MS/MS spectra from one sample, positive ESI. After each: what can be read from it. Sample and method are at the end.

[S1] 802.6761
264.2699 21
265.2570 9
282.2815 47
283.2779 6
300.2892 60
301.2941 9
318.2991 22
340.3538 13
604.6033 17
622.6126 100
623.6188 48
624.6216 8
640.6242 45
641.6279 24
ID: C46H92NO9+; most likely C46H91NO9 as [M+H]+. No structure assigned. (p = 0.96). Elutes at 9.7 min.
Peak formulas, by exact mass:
300.2892 C18H38NO2+
318.2991 C18H40NO3+
604.6033 C40H78NO2+
622.6126 C40H80NO3+
640.6242 C40H82NO4+

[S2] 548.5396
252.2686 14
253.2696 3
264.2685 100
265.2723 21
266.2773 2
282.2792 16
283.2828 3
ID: [M+H-H2O]+ of Cer 18:1;O2/18:0, C36H71NO3 (rule-based lipid annotation). Elutes at 9.8 min.
Peak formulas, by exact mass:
252.2686 C17H34N+
264.2685 C18H34N+
282.2792 C18H36NO+

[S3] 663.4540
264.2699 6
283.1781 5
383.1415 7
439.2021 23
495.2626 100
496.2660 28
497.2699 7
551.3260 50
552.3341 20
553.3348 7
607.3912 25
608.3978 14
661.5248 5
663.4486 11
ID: Level 2: Tris(2,4-di-tert-butylphenyl)phosphate | C42H63O4P | [M+H]+ | CC(C)(C)c1ccc(OP(=O)(Oc2ccc(C(C)(C)C)cc2C(C)(C)C)Oc2ccc(C(C)(C)C)cc2C(C)(C)C)c(C(C)(C)C)c1. Elutes at 9.7 min.
Peak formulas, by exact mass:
439.2021 C26H32O4P+
551.3260 C34H48O4P+
552.3341 C34H49O4P+•
607.3912 C38H56O4P+ (loss of C4H8)
608.3978 C38H57O4P+•
663.4486 C42H64O4P+ precursor

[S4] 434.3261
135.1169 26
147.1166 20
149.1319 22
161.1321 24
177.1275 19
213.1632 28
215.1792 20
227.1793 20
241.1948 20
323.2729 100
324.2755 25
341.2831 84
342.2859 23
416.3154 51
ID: Formula C26H43NO4, ion [M+H]+. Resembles Glycolithocholic acid (C12CCC3C(CCC4(C)C(C(C)CCC(=O)NCC(=O)O)CCC34)C1(C)CCC(O)C2) but not peak for peak; possibly an isomer. Elutes at 5.7 min.
Peak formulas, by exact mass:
135.1169 C10H15+
147.1166 C11H15+
149.1319 C11H17+
161.1321 C12H17+
213.1632 C16H21+
215.1792 C16H23+
227.1793 C17H23+
241.1948 C18H25+
323.2729 C24H35+
341.2831 C24H37O+ (loss of C2H7NO3)
416.3154 C26H42NO3+ (loss of H2O)

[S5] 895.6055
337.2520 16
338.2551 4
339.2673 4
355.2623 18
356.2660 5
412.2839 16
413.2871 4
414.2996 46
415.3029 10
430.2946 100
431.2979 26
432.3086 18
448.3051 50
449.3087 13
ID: Ion formula C52H83N2O10+; adduct and structure open. (p = 0.93). Elutes at 4.7 min.
Peak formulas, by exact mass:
337.2520 C24H33O+
355.2623 C24H35O2+
412.2839 C26H38NO3+
414.2996 C26H40NO3+
430.2946 C26H40NO4+
448.3051 C26H42NO5+

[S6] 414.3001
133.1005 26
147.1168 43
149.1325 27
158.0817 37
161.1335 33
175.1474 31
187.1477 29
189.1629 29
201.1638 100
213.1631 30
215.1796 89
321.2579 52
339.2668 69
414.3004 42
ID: Ion formula C26H40NO3+; adduct and structure open. Likely class: Steroids and steroid derivatives. Possibly formed in the source. (p = 1.00). Elutes at 5.0 min.
Peak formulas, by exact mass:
133.1005 C10H13+
147.1168 C11H15+
149.1325 C11H17+
158.0817 C7H12NO3+
175.1474 C13H19+
187.1477 C14H19+
189.1629 C14H21+
201.1638 C15H21+
213.1631 C16H21+
215.1796 C16H23+
321.2579 C24H33+ (loss of C2H7NO3)
339.2668 C24H35O+ (loss of C2H5NO2)
414.3004 C26H40NO3+ precursor

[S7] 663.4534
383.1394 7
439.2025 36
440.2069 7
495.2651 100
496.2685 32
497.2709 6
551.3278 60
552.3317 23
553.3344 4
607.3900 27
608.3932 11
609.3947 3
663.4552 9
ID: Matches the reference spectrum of Tris(2,4-di-tert-butylphenyl)phosphate. Formula C42H63O4P, ion [M+H]+, structure CC(C)(C)c1ccc(OP(=O)(Oc2ccc(C(C)(C)C)cc2C(C)(C)C)Oc2ccc(C(C)(C)C)cc2C(C)(C)C)c(C(C)(C)C)c1. Elutes at 9.8 min.
Peak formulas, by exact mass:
383.1394 C22H24O4P+
439.2025 C26H32O4P+
495.2651 C30H40O4P+
551.3278 C34H48O4P+
607.3900 C38H56O4P+ (loss of C4H8)
663.4552 C42H64O4P+ precursor

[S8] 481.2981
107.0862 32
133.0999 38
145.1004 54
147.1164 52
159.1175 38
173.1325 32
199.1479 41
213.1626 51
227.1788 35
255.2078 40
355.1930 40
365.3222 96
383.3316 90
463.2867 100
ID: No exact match. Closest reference: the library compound, CC(CCCC(C)(O)COS(=O)(=O)O)C1CCC2C3C(O)CC4CC(O)CCC4(C)C3CC(O)C12C ([M+H-2H2O]+ 497.2931), shifted by -15.9949 (-O). (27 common, 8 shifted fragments) That gives C27H45O5S+. The scaffold is a hypothesis. Elutes at 5.2 min.
Peak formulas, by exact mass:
107.0862 C8H11+
145.1004 C11H13+
147.1164 C11H15+
159.1175 C12H15+
173.1325 C13H17+
199.1479 C15H19+
213.1626 C16H21+
227.1788 C17H23+
365.3222 C24H45S+
383.3316 C27H43O+ (loss of H2O4S)
463.2867 C27H43O4S+ (loss of H2O)

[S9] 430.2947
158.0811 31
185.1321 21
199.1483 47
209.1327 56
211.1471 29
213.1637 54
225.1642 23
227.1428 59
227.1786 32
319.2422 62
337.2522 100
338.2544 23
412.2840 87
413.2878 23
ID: Ion formula C26H40NO4+; adduct and structure open. (p = 1.00). Elutes at 4.5 min.
Peak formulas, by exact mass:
158.0811 C7H12NO3+
185.1321 C14H17+
199.1483 C15H19+
209.1327 C16H17+
211.1471 C16H19+
213.1637 C16H21+
225.1642 C17H21+
227.1428 C16H19O+
227.1786 C17H23+
319.2422 C24H31+
337.2522 C24H33O+ (loss of C2H7NO3)
412.2840 C26H38NO3+ (loss of H2O)

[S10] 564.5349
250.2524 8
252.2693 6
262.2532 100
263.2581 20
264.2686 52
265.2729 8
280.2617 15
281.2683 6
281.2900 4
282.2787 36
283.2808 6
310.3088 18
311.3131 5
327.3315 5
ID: Level 3: Cer 36:2;O2 | C36H69NO3 | [M+H]+. Elutes at 9.4 min.
Peak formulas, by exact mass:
250.2524 C17H32N+
262.2532 C18H32N+
264.2686 C18H34N+
282.2787 C18H36NO+

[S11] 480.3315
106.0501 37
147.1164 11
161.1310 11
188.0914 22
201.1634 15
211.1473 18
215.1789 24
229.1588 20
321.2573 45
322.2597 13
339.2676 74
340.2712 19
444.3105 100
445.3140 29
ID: C27H46NO6+; most likely C27H45NO6 as [M+H]+. No structure assigned. (p = 0.98). Elutes at 4.9 min.
Peak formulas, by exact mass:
106.0501 C3H8NO3+
147.1164 C11H15+
188.0914 C8H14NO4+
201.1634 C15H21+
211.1473 C16H19+
215.1789 C16H23+
229.1588 C16H21O+
321.2573 C24H33+
339.2676 C24H35O+
444.3105 C27H42NO4+ (loss of 2 H2O)

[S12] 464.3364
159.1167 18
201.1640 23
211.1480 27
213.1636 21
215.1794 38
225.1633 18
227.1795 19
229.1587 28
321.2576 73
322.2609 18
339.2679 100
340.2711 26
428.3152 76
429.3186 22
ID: [M+H]+ of C27H45NO5: Ala-DCA, CC(NC(=O)CCC(C)C1CCC2C3CCC4CC(O)CCC4(C)C3CC(O)C12C)C(=O)O, or an isomer much like it. (p = 0.96). Elutes at 5.4 min.
Peak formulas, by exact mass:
159.1167 C12H15+
201.1640 C15H21+
211.1480 C16H19+
213.1636 C16H21+
215.1794 C16H23+
225.1633 C17H21+
227.1795 C17H23+
229.1587 C16H21O+
321.2576 C24H33+
339.2679 C24H35O+
428.3152 C27H42NO3+ (loss of 2 H2O)
Candidates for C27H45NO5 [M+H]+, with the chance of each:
Ala-DCA, CC(NC(=O)CCC(C)C1CCC2C3CCC4CC(O)CCC4(C)C3CC(O)C12C)C(=O)O: 0.17
CC(CCC(=O)N(C)CC(=O)O)C1CCC2C3C(O)CC4CCCCC4(C)C3CC(O)C12C: 0.04
CC(CCC(=O)N(C)CC(=O)O)C1CCC2C3CCC4CC(O)CCC4(C)C3CC(O)C12C: 0.03
not listed: 0.76

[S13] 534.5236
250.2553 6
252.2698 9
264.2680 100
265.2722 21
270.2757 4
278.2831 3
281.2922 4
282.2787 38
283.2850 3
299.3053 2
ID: Cer 18:1;O2/17:0, C35H69NO3, [M+H-H2O]+; ceramide by its class-specific fragments. Elutes at 9.6 min.
Peak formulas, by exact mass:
264.2680 C18H34N+
282.2787 C18H36NO+

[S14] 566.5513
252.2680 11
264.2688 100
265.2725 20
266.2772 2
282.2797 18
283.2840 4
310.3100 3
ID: Lipid: Cer 18:1;O2/18:0 (C36H71NO3, [M+H]+). Elutes at 9.8 min.
Peak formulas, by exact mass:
252.2680 C17H34N+
264.2688 C18H34N+
282.2797 C18H36NO+

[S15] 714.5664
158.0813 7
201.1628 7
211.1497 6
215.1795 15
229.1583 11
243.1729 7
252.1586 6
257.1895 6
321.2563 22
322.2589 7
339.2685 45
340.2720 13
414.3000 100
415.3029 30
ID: C44H76NO6+; most likely C44H75NO6 as [M+H]+. No structure assigned. (p = 0.94). Elutes at 9.0 min.
Peak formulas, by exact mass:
158.0813 C7H12NO3+
201.1628 C15H21+
215.1795 C16H23+
229.1583 C16H21O+
252.1586 C14H22NO3+
257.1895 C18H25O+
321.2563 C24H33+
339.2685 C24H35O+
414.3000 C26H40NO3+
Candidates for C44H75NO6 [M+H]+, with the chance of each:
CCCCCCCCC=CCCCCCCCC(=O)OC1CCC2(C)C(CCC3C2CC(O)C2(C)C(C(C)CCC(=O)NCC(=O)O)CCC32)C1 (in silico): 0.14
not listed: 0.86

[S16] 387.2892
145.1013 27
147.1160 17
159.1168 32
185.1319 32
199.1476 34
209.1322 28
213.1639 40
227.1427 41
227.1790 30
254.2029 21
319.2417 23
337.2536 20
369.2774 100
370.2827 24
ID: Ion formula C25H39O3+; adduct and structure open. (p = 1.00). Elutes at 5.5 min.
Peak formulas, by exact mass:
145.1013 C11H13+
147.1160 C11H15+
159.1168 C12H15+
185.1319 C14H17+
199.1476 C15H19+
209.1322 C16H17+
213.1639 C16H21+
227.1427 C16H19O+
227.1790 C17H23+
254.2029 C19H26+•
319.2417 C24H31+ (loss of CH8O3)
369.2774 C25H37O2+ (loss of H2O)

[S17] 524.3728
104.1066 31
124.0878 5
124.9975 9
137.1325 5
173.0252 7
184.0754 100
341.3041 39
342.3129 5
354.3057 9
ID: Ion formula C26H55NO7P+; adduct and structure open. (p = 1.00). Elutes at 7.0 min.
Peak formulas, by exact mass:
104.1066 C5H14NO+
137.1325 C10H17+
184.0754 C12H10NO+
341.3041 C21H41O3+

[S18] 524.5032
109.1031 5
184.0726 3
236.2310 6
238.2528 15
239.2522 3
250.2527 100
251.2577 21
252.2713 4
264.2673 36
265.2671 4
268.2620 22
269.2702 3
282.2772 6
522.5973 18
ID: ceramide; Cer 33:1;O2; C33H65NO3; [M+H]+. Elutes at 9.1 min.
Peak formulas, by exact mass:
238.2528 C16H32N+
250.2527 C17H32N+
264.2673 C18H34N+

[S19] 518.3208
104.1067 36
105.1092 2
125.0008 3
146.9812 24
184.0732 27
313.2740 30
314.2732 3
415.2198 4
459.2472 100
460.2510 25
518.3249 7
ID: Lipid LPC 16:0 (C24H50NO7P, [M+Na]+); chains and positions are not fixed. (p = 0.96). Elutes at 5.9 min.
Peak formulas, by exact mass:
104.1067 C5H14NO+
146.9812 C2H5NaO4P+
313.2740 C19H37O3+
459.2472 C21H41NaO7P+ (loss of C3H9N)
518.3249 C24H50NNaO7P+ precursor

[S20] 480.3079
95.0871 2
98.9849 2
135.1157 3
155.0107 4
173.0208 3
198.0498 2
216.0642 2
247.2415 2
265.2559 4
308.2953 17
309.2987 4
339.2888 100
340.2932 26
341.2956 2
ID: [M+H]+ of LPE 18:1, C23H46NO7P (rule-based lipid annotation). Elutes at 5.9 min.
Peak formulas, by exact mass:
308.2953 C20H38NO+
339.2888 C21H39O3+

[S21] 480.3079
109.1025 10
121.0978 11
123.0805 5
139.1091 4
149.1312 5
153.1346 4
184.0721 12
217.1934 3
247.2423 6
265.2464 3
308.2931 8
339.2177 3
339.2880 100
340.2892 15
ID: Ion formula C23H47NO7P+; adduct and structure open. (p = 1.00). Elutes at 5.9 min.
Peak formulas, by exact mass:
123.0805 C8H11O+
184.0721 C5H15NO4P+
247.2423 C18H31+
339.2880 C21H39O3+

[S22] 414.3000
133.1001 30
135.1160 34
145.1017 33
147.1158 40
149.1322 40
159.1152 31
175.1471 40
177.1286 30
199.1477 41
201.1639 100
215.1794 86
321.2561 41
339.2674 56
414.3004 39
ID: Ion formula C26H40NO3+; adduct and structure open. Possibly formed in the source. (p = 1.00). Elutes at 5.0 min.
Peak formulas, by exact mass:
133.1001 C10H13+
135.1160 C10H15+
145.1017 C11H13+
147.1158 C11H15+
149.1322 C11H17+
175.1471 C13H19+
199.1477 C15H19+
201.1639 C15H21+
215.1794 C16H23+
321.2561 C24H33+ (loss of C2H7NO3)
339.2674 C24H35O+ (loss of C2H5NO2)
414.3004 C26H40NO3+ precursor

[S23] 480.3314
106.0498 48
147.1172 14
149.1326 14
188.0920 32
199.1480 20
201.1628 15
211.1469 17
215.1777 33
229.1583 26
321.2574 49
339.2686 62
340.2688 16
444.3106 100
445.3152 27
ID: C27H46NO6+; most likely C27H45NO6 as [M+H]+. No structure assigned. (p = 0.98). Elutes at 4.9 min.
Peak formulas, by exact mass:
106.0498 C3H8NO3+
147.1172 C11H15+
149.1326 C11H17+
188.0920 C8H14NO4+
199.1480 C15H19+
201.1628 C15H21+
211.1469 C16H19+
229.1583 C16H21O+
321.2574 C24H33+
339.2686 C24H35O+
444.3106 C27H42NO4+ (loss of 2 H2O)

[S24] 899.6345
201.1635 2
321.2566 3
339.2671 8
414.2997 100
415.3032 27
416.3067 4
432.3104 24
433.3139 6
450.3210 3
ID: Ion formula C52H87N2O10+; adduct and structure open. (p = 1.00). Elutes at 5.0 min.
Peak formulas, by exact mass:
339.2671 C24H35O+
414.2997 C26H40NO3+
432.3104 C26H42NO4+

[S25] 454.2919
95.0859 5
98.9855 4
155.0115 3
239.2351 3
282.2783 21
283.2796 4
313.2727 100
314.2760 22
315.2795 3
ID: Level 3: LPE 16:0 | C21H44NO7P | [M+H]+. Elutes at 5.8 min.
Peak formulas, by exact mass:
95.0859 C7H11+
282.2783 C18H36NO+
313.2727 C19H37O3+

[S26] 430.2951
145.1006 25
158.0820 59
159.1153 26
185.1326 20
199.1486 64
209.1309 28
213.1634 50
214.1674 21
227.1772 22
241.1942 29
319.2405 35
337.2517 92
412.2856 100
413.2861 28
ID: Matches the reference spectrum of glycocholic acid. Formula C26H43NO6, ion [M+H-2H2O]+, structure CC(CCC(=O)NCC(=O)O)C1CCC2C3C(O)CC4CC(O)CCC4(C)C3CC(O)C12C. Elutes at 4.9 min.
Peak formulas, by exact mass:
145.1006 C11H13+
185.1326 C14H17+
199.1486 C15H19+
213.1634 C16H21+
241.1942 C18H25+
319.2405 C24H31+
337.2517 C24H33O+ (loss of C2H7NO3)

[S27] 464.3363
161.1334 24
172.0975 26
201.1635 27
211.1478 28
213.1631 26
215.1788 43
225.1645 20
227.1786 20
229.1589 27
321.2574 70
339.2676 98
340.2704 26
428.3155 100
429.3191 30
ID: [M+H]+ of C27H45NO5: Ala-DCA, CC(NC(=O)CCC(C)C1CCC2C3CCC4CC(O)CCC4(C)C3CC(O)C12C)C(=O)O, or an isomer much like it. Likely class: Steroids and steroid derivatives. (p = 0.96). Elutes at 5.2 min.
Peak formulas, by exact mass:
172.0975 C8H14NO3+
201.1635 C15H21+
211.1478 C16H19+
213.1631 C16H21+
215.1788 C16H23+
227.1786 C17H23+
229.1589 C16H21O+
321.2574 C24H33+
339.2676 C24H35O+
428.3155 C27H42NO3+ (loss of 2 H2O)
Candidates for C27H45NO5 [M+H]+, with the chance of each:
Ala-DCA, CC(NC(=O)CCC(C)C1CCC2C3CCC4CC(O)CCC4(C)C3CC(O)C12C)C(=O)O: 0.17
CC(CCC(=O)N(C)CC(=O)O)C1CCC2C3C(O)CC4CCCCC4(C)C3CC(O)C12C: 0.04
CC(CCC(=O)N(C)CC(=O)O)C1CCC2C3CCC4CC(O)CCC4(C)C3CC(O)C12C: 0.03
not listed: 0.76

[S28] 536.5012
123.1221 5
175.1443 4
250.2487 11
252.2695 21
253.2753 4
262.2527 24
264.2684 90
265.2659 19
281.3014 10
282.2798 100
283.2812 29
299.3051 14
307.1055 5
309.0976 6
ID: Fragments are those of a ceramide. Mass fits Cer 18:1;O2/16:1, C34H65NO3, as [M+H]+. Elutes at 9.0 min.
Peak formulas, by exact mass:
262.2527 C18H32N+
264.2684 C18H34N+

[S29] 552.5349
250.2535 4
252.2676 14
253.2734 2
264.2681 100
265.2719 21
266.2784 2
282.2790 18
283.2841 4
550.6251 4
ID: Lipid: Cer 18:1;O2/17:0 (C35H69NO3, [M+H]+). Elutes at 9.6 min.
Peak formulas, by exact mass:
252.2676 C17H34N+
264.2681 C18H34N+
282.2790 C18H36NO+

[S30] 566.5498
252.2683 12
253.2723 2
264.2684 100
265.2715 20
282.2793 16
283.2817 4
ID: [M+H]+ of Cer 18:1;O2/18:0, C36H71NO3 (rule-based lipid annotation). Elutes at 9.8 min.
Peak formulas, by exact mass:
252.2683 C17H34N+
264.2684 C18H34N+
282.2793 C18H36NO+

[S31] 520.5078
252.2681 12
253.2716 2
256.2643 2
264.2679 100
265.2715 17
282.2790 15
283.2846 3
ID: ceramide; Cer 18:1;O2/16:0; C34H67NO3; [M+H-H2O]+. Elutes at 9.3 min.
Peak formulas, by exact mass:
252.2681 C17H34N+
264.2679 C18H34N+
282.2790 C18H36NO+

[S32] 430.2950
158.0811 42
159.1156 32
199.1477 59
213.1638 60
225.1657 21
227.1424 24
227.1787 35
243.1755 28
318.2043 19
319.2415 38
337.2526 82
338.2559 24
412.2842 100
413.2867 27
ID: [M+H-2H2O]+ of glycocholic acid (C26H43NO6); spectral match. CC(CCC(=O)NCC(=O)O)C1CCC2C3C(O)CC4CC(O)CCC4(C)C3CC(O)C12C. Elutes at 4.9 min.
Peak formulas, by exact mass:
158.0811 C7H12NO3+
159.1156 C12H15+
199.1477 C15H19+
213.1638 C16H21+
227.1424 C16H19O+
227.1787 C17H23+
319.2415 C24H31+
337.2526 C24H33O+ (loss of C2H7NO3)
412.2842 C26H38NO3+ (loss of H2O)

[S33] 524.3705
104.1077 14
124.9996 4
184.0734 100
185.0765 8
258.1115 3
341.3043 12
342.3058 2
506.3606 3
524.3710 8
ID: [M+H]+ of LPC 18:0, C26H54NO7P (rule-based lipid annotation). Elutes at 6.4 min.
Peak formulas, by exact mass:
104.1077 C5H14NO+
124.9996 C2H6O4P+
184.0734 C5H15NO4P+
341.3043 C21H41O3+
524.3710 C26H55NO7P+ precursor

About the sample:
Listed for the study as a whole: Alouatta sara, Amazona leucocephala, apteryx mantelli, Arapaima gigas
Instrument: maXis
Order: primates
Method: positive ESI, C18, maXis qTOF
Extract: methanol (100%)
Material: gall bladder
Project: BileAcid - AnimalExtracts 88 positive
Accession: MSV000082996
